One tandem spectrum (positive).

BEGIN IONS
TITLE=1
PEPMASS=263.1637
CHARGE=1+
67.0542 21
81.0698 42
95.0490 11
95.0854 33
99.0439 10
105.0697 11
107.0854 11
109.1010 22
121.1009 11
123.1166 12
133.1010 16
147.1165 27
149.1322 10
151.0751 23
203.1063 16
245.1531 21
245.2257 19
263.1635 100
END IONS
Level 3: related to the [M+H-H2O]+ ion of 1-methyl-4-(6-methylhept-5-en-2-yl)-2,3-dioxabicyclo[2.2.2]oct-5-ene, CC(C)=CCCC(C)C12C=CC(C)(CC1)OO2, with +CO2 (+43.9898 Da). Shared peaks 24, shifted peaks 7. That gives C16H23O3+. The link is tentative. Eluted at 7.9 min.
Fragment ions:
m/z 263.1635 precursor
m/z 245.1531 C16H21O2+
m/z 203.1063 C13H15O2+
m/z 151.0751 C9H11O2+
m/z 149.1322 C11H17+
m/z 147.1165 C11H15+
m/z 133.1010 C10H13+
m/z 123.1166 C9H15+
m/z 109.1010 C8H13+
m/z 107.0854 C8H11+
m/z 105.0697 C8H9+
m/z 99.0439 C5H7O2+
m/z 95.0854 C7H11+
m/z 95.0490 C6H7O+
m/z 81.0698 C6H9+
m/z 67.0542 C5H7+

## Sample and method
Sample origin: Alternaria
Mass spectrometer: Q Exactive
Study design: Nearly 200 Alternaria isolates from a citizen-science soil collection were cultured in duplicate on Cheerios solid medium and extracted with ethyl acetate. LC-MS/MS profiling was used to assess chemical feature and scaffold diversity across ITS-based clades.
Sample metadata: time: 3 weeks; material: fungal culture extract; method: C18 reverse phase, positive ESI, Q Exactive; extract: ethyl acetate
Data set: Chemical and Genetic Fungal Diversity
Keywords: LCMS, ALTERNARIA
MassIVE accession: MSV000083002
